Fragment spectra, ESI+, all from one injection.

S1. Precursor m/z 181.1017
High (33-100%): 165.070 [C13H9+ (loss of CH4)] 166.078 [C13H10+•] | Mid (8-33%): 179.085 181.101 [C14H13+ precursor] | Low (0-8%): 141.068 153.069 [C12H9+ (loss of C2H4)] 178.077
Call: The ion is C14H13+. Estimated probability 1.00.

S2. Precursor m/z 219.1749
High (33-100%): 203.143 [C14H19O+ (loss of CH4)] 219.174 [C15H23O+ precursor] | Mid (8-33%): 133.100 | Low (0-8%): 55.055 [C4H7+ (loss of C11H16O)] 67.055 [C5H7+ (loss of C10H16O)] 79.054 [C6H7+ (loss of C9H16O)] 81.069 [C6H9+ (loss of C9H14O)] 93.070 [C7H9+ (loss of C8H14O)] 105.070 [C8H9+ (loss of C7H14O)] 107.085 [C8H11+ (loss of C7H12O)] 119.085 [C9H11+ (loss of C6H12O)] 121.101 [C9H13+ (loss of C6H10O)] 157.099 161.132 [C12H17+ (loss of C3H6O)] 163.113 175.147 191.142 [C13H19O+ (loss of C2H4)]
Call: The ion is C15H23O+. Estimated probability 1.00.

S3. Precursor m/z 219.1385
High (33-100%): 93.070 [C7H9+ (loss of C7H10O2)] 95.084 [C7H11+ (loss of C7H8O2)] 107.085 [C8H11+ (loss of C6H8O2)] 121.064 [C8H9O+ (loss of C6H10O)] 121.100 123.079 [C8H11O+ (loss of C6H8O)] 201.126 219.136 [C14H19O2+ precursor] | Mid (8-33%): 55.054 [C4H7+ (loss of C10H12O2)] 67.053 [C5H7+ (loss of C9H12O2)] 69.034 [C4H5O+ (loss of C10H14O)] 79.053 [C6H7+ (loss of C8H12O2)] 81.069 [C6H9+ (loss of C8H10O2)] 91.053 119.085 [C9H11+ (loss of C5H8O2)] 131.086 [C10H11+ (loss of C4H8O2)] 173.131 191.142 [C13H19O+ (loss of CO)]
Call: The ion is C14H19O2+. Estimated probability 1.00.

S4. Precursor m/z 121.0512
High (33-100%): 94.040 [C4H4N3+ (loss of HCN)] 121.050 [C5H5N4+ precursor] | Mid (8-33%): 67.029 [C3H3N2+ (loss of C2H2N2)] | Low (0-8%): 52.019 [C3H2N+ (loss of C2H3N3)] 77.039
Call: [M+H]+, C5H4N4, n1cnc2[nH]cnc2c1, Purine [level 2] Stereochemistry is not determined. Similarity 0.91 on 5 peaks.

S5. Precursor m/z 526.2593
High (33-100%): 179.048 [C5H11N2O3S+] 219.174 [C15H23O+] 308.091 [C10H18N3O6S+] | Mid (8-33%): 220.177 233.058 | Low (0-8%): 76.022 [C2H6NS+] 162.021 [C5H8NO3S+] 309.094
Call: Likely formula C25H39N3O7S ([M+H]+, ion C25H40N3O7S+). Estimated probability 0.95.
Chance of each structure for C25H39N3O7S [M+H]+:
- CC(C)(C)c1cc(CSCC(NC(=O)CCC(N)C(=O)O)C(=O)NCC(=O)O)cc(C(C)(C)C)c1O, p=0.30
- other, p=0.70

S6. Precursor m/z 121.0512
High (33-100%): 94.040 [C4H4N3+ (loss of HCN)] 121.051 [C5H5N4+ precursor] | Mid (8-33%): 52.018 [C3H2N+ (loss of C2H3N3)] 67.029 [C3H3N2+ (loss of C2H2N2)] | Low (0-8%): 43.030
Call: Level 2: Purine | C5H4N4 | [M+H]+ | c1ncc2nc[nH]c2n1 No standard was run, so an isomer is possible.

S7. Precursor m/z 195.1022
High (33-100%): 43.054 [C3H7+ (loss of C8H8O3)] 135.044 [C8H7O2+ (loss of C3H8O)] 139.038 [C7H7O3+ (loss of C4H8)] 153.054 [C8H9O3+ (loss of C3H6)] | Mid (8-33%): 41.038 [C3H5+ (loss of C8H10O3)] 43.018 [C2H3O+ (loss of C9H12O2)] 55.054 [C4H7+ (loss of C7H8O3)] 57.070 [C4H9+ (loss of C7H6O3)] 65.039 [C5H5+ (loss of C6H10O3)] 79.054 [C6H7+ (loss of C5H8O3)] 85.064 [C5H9O+ (loss of C6H6O2)] 93.033 [C6H5O+ (loss of C5H10O2)] 93.070 [C7H9+ (loss of C4H6O3)] 95.085 [C7H11+ (loss of C4H4O3)] 107.086 [C8H11+ (loss of C3H4O3)] 121.028 [C7H5O2+ (loss of C4H10O)] 121.102 195.102 [C11H15O3+ precursor]
Call: The ion is C11H15O3+. Estimated probability 0.99.

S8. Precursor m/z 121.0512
High (33-100%): 94.040 [C4H4N3+ (loss of HCN)] 121.051 [C5H5N4+ precursor] | Mid (8-33%): 67.029 [C3H3N2+ (loss of C2H2N2)] | Low (0-8%): 52.019 [C3H2N+ (loss of C2H3N3)] 67.055 77.039 79.054
Call: Purine, C5H4N4, [M+H]+, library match (level 2). SMILES c1ncc2nc[nH]c2n1. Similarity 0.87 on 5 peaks.

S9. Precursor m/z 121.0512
High (33-100%): 94.040 [C4H4N3+ (loss of HCN)] 121.051 [C5H5N4+ precursor] | Mid (8-33%): 67.029 [C3H3N2+ (loss of C2H2N2)] | Low (0-8%): 43.029 52.019 [C3H2N+ (loss of C2H3N3)] 65.039 77.038
Call: Putatively Purine (C5H4N4, [M+H]+): c1ncc2nc[nH]c2n1. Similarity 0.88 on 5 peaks.

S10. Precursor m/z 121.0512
High (33-100%): 94.040 [C4H4N3+ (loss of HCN)] 121.051 [C5H5N4+ precursor] | Mid (8-33%): 67.029 [C3H3N2+ (loss of C2H2N2)] | Low (0-8%): 43.030 77.039
Call: [M+H]+, C5H4N4, c1ncc2nc[nH]c2n1, Purine [level 2]. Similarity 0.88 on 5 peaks.

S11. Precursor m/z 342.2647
High (33-100%): 85.028 [C4H5O2+] | Mid (8-33%): 60.081 [C3H10N+] 342.263 [C19H36NO4+ precursor] | Low (0-8%): 163.148 [C12H19+ (loss of C7H17NO4)] 283.191
Call: [M+H]+ of CAR 12:1, C19H35NO4 (rule-based lipid annotation). The chain is known only by its carbons and double bonds.

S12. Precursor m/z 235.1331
High (33-100%): 43.019 [C2H3O+ (loss of C12H16O2)] 55.018 [C3H3O+ (loss of C11H16O2)] 93.069 [C7H9+ (loss of C7H10O3)] 105.069 [C8H9+ (loss of C6H10O3)] 107.086 [C8H11+ (loss of C6H8O3)] 123.080 [C8H11O+ (loss of C6H8O2)] 135.079 [C9H11O+ (loss of C5H8O2)] 147.080 [C10H11O+ (loss of C4H8O2)] 151.075 [C9H11O2+ (loss of C5H8O)] 161.094 189.126 [C13H17O+ (loss of CH2O2)] 193.085 [C11H13O3+ (loss of C3H6)] 193.122 [C12H17O2+ (loss of C2H2O)] | Mid (8-33%): 57.070 [C4H9+ (loss of C10H10O3)] 69.070 [C5H9+ (loss of C9H10O3)] 95.084 149.095 175.146
Call: The ion is C14H19O3+. Estimated probability 0.98.

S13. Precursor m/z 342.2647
High (33-100%): 85.028 [C4H5O2+] | Mid (8-33%): 60.081 [C3H10N+] 342.263 [C19H36NO4+ precursor] | Low (0-8%): 163.148 [C12H19+ (loss of C7H17NO4)] 283.189 [C16H27O4+ (loss of C3H9N)]
Call: acylcarnitine; CAR 12:1; C19H35NO4; [M+H]+.

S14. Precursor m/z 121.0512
High (33-100%): 94.040 [C4H4N3+ (loss of HCN)] 121.051 [C5H5N4+ precursor] | Mid (8-33%): 67.029 [C3H3N2+ (loss of C2H2N2)] | Low (0-8%): 43.029 52.019 [C3H2N+ (loss of C2H3N3)] 65.039 77.038 103.055
Call: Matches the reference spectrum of Purine. Formula C5H4N4, ion [M+H]+, structure c1ncc2nc[nH]c2n1. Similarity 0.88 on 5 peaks.

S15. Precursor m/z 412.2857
High (33-100%): 76.039 [C2H6NO2+] 81.070 [C6H9+] 158.080 [C7H12NO3+] 161.132 [C12H17+] 199.147 213.162 319.239 337.252 [C24H33O+ (loss of C2H5NO2)] 412.284 [C26H38NO3+ precursor] | Mid (8-33%): 105.069 [C8H9+] 123.117 [C9H15+] 147.117 [C11H15+] 159.117 [C12H15+] 173.131 185.131 [C14H17+] 227.145 237.158 332.220
Call: The ion is C26H38NO3+. Estimated probability 0.99.

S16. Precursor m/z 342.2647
High (33-100%): 85.028 [C4H5O2+] | Mid (8-33%): 60.081 [C3H10N+] 342.263 [C19H36NO4+ precursor] | Low (0-8%): 163.148 [C12H19+ (loss of C7H17NO4)] 181.158 [C12H21O+ (loss of C7H15NO3)] 283.191 [C16H27O4+ (loss of C3H9N)]
Call: Level 3: CAR 12:1 | C19H35NO4 | [M+H]+.

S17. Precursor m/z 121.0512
High (33-100%): 94.040 [C4H4N3+ (loss of HCN)] 121.051 [C5H5N4+ precursor] | Mid (8-33%): 67.029 [C3H3N2+ (loss of C2H2N2)] | Low (0-8%): 52.018 [C3H2N+ (loss of C2H3N3)] 77.038
Call: [M+H]+, C5H4N4, c1ncc2nc[nH]c2n1, Purine [level 2]. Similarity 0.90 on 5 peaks.

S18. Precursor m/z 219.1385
High (33-100%): 91.053 [C7H7+ (loss of C7H12O2)] 93.069 [C7H9+ (loss of C7H10O2)] 95.086 [C7H11+ (loss of C7H8O2)] 105.069 [C8H9+ (loss of C6H10O2)] 121.063 123.080 [C8H11O+ (loss of C6H8O)] 173.131 201.127 [C14H17O+ (loss of H2O)] | Mid (8-33%): 41.039 [C3H5+ (loss of C11H14O2)] 69.033 [C4H5O+ (loss of C10H14O)] 79.053 [C6H7+ (loss of C8H12O2)] 107.085 [C8H11+ (loss of C6H8O2)] 121.101 [C9H13+ (loss of C5H6O2)] 131.085 [C10H11+ (loss of C4H8O2)] 149.096 [C10H13O+ (loss of C4H6O)] 183.116 [C14H15+ (loss of 2 H2O)] 191.143 [C13H19O+ (loss of CO)] 219.136 [C14H19O2+ precursor]
Call: The ion is C14H19O2+. Estimated probability 1.00.

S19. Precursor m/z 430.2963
High (33-100%): 76.040 [C2H6NO2+] 158.081 [C7H12NO3+] 319.242 [C24H31+ (loss of C2H9NO4)] 337.252 [C24H33O+ (loss of C2H7NO3)] 412.283 [C26H38NO3+ (loss of H2O)] | Mid (8-33%): 147.116 [C11H15+] 159.116 [C12H15+] 161.132 [C12H17+] 185.133 199.148 [C15H19+] 211.149 212.126 213.164 [C16H21+] 227.142 [C16H19O+] 264.162 309.257 [C23H33+ (loss of C3H7NO4)] 355.261 430.293 [C26H40NO4+ precursor]
Call: The ion is C26H40NO4+. Estimated probability 1.00.

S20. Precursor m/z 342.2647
High (33-100%): 85.028 [C4H5O2+] | Mid (8-33%): 60.081 [C3H10N+] 283.190 [C16H27O4+ (loss of C3H9N)] 342.263 [C19H36NO4+ precursor] | Low (0-8%): 181.157
Call: Lipid: CAR 12:1 (C19H35NO4, [M+H]+). The chain is known only by its carbons and double bonds.

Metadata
Organism: Homo sapiens
Instrument: 6545 Q-TOF LC/MS
Dose: 50 uL injection
Data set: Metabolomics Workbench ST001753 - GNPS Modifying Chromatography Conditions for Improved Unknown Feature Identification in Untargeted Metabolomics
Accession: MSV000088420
